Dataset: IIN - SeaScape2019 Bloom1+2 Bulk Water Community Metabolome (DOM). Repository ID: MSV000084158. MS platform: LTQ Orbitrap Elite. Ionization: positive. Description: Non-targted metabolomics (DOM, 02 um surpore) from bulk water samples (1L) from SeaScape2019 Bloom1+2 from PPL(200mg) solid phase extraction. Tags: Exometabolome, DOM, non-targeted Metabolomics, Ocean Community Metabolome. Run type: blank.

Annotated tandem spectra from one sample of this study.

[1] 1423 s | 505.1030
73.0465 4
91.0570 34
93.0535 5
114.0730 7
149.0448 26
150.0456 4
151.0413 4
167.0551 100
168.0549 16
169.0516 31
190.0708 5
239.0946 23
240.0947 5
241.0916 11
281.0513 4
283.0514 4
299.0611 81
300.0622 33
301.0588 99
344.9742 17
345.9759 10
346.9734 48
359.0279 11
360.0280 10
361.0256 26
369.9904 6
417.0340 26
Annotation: No annotation.

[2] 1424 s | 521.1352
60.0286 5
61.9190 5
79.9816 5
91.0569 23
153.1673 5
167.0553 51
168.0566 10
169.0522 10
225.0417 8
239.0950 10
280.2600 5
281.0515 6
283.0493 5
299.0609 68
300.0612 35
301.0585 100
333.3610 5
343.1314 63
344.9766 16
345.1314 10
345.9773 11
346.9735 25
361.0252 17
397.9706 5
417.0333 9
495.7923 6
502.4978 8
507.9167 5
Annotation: Not annotated.

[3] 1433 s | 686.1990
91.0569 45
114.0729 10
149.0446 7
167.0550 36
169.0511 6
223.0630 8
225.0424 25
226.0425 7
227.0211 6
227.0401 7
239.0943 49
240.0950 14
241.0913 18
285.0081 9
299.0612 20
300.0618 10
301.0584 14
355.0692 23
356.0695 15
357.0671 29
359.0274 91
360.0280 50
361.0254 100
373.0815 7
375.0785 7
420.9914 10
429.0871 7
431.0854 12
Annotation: No confident match or formula.

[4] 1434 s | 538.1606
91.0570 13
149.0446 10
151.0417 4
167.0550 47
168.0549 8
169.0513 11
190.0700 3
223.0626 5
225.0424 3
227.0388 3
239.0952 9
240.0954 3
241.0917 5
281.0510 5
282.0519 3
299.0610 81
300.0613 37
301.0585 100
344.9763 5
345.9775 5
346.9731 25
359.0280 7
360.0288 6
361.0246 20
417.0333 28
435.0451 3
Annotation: Unknown.

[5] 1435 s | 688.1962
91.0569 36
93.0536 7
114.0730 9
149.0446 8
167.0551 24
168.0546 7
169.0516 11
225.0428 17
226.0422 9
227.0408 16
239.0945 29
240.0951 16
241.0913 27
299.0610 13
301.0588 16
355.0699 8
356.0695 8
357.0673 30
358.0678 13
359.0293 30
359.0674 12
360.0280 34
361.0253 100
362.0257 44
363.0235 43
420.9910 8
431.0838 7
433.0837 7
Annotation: Unassigned.

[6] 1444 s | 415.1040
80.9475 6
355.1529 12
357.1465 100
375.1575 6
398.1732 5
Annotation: Unknown.

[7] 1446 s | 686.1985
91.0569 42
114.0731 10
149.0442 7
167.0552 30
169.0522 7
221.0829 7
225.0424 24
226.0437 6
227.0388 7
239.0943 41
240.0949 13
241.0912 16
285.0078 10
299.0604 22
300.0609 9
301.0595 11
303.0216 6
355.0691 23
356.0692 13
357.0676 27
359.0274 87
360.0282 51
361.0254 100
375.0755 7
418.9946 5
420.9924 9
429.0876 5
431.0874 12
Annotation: No confident match or formula.

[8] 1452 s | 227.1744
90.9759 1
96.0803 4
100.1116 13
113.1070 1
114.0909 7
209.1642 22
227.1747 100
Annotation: Fragment formulas: 209.1642 C12H21N2O+, 114.0909 C6H12NO+, 113.1070 C6H13N2+, 100.1116 C6H14N+, 96.0803 C6H10N+. Likely formula C12H22N2O2 ([M+H]+, ion C12H23N2O2+).
Ranked candidates for C12H22N2O2 [M+H]+: 41% 1,8-diazacyclotetradeca-7,14-diene-7,14-diol, OC1=NCCCCCC(O)=NCCCCC1 | 11% 1,8-diazacyclotetradecane-2,7-dione, O=C1CCCCC(=O)NCCCCCCN1 | 6% 6-(3,4,5,6-tetrahydro-2H-azepin-7-ylamino)hexanoic acid, O=C(O)CCCCCNC1=NCCCCC1 | 42% other

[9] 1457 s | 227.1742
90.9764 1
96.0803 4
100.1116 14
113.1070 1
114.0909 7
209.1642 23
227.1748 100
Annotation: Fragments: 209.1642 C12H21N2O+, 114.0909 C6H12NO+, 100.1116 C6H14N+, 96.0803 C6H10N+. Composition C12H23N2O2+; not identified further.

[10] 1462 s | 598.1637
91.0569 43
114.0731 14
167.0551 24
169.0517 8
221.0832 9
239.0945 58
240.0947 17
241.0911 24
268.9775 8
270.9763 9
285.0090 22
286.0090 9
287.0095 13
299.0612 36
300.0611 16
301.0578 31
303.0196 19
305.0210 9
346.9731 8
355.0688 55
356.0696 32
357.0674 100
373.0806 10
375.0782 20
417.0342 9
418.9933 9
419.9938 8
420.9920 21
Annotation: No confident match or formula.

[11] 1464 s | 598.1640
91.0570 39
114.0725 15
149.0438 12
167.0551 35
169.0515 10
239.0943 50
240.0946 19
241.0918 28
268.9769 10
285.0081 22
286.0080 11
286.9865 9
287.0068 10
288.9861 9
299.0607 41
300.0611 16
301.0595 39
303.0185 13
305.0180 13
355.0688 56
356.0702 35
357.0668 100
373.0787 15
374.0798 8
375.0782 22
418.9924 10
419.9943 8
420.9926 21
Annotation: No annotation.

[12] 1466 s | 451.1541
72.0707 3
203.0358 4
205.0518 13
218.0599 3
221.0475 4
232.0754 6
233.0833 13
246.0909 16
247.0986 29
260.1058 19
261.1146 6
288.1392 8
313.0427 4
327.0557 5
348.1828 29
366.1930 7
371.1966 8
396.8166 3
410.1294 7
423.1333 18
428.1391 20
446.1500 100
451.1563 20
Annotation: No confident match or formula.

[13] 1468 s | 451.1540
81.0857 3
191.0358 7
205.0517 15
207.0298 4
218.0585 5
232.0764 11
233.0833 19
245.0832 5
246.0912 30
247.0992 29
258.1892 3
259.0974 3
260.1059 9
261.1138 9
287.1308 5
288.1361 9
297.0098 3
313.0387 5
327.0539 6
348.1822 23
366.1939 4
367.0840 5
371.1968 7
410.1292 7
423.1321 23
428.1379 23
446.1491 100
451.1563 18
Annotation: No confident match or formula.

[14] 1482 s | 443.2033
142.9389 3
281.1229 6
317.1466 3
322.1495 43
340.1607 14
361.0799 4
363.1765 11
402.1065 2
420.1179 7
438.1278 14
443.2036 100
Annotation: No confident match or formula.

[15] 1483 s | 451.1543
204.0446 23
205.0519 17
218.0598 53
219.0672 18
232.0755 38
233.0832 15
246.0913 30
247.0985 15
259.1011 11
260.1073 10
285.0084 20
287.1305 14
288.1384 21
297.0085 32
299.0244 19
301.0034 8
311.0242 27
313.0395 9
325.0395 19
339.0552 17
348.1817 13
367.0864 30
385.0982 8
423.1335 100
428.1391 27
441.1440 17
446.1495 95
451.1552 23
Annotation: No annotation.

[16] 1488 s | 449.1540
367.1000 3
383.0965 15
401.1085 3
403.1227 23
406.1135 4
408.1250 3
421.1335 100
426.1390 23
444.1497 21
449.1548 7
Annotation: Unknown.

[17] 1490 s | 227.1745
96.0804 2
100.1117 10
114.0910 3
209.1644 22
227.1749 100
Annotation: Assigned ions: 209.1644 C12H21N2O+, 100.1117 C6H14N+. Likely formula C12H22N2O2 ([M+H]+, ion C12H23N2O2+).
Ranked candidates for C12H22N2O2 [M+H]+: 41% 1,8-diazacyclotetradeca-7,14-diene-7,14-diol, OC1=NCCCCCC(O)=NCCCCC1 | 11% 1,8-diazacyclotetradecane-2,7-dione, O=C1CCCCC(=O)NCCCCCCN1 | 6% 6-(3,4,5,6-tetrahydro-2H-azepin-7-ylamino)hexanoic acid, O=C(O)CCCCCNC1=NCCCCC1 | 42% other

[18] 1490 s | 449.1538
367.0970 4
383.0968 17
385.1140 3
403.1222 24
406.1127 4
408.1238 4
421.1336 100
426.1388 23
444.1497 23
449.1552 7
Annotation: No annotation.

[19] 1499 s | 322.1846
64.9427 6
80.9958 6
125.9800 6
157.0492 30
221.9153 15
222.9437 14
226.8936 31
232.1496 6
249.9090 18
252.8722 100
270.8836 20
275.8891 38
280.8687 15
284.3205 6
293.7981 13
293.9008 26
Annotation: Not annotated.

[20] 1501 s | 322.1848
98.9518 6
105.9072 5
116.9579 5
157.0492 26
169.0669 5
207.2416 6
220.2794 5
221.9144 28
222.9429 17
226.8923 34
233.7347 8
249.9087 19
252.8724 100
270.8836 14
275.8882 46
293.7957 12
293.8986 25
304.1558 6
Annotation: Unassigned.

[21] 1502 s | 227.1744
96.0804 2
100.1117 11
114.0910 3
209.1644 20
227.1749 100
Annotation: Likely formula C12H22N2O2 ([M+H]+, ion C12H23N2O2+).
Ranked candidates for C12H22N2O2 [M+H]+: 41% 1,8-diazacyclotetradeca-7,14-diene-7,14-diol, OC1=NCCCCCC(O)=NCCCCC1 | 11% 1,8-diazacyclotetradecane-2,7-dione, O=C1CCCCC(=O)NCCCCCCN1 | 6% 6-(3,4,5,6-tetrahydro-2H-azepin-7-ylamino)hexanoic acid, O=C(O)CCCCCNC1=NCCCCC1 | 42% other

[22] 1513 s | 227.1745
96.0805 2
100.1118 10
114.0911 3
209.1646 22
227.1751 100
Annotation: Composition C12H23N2O2+; not identified further.
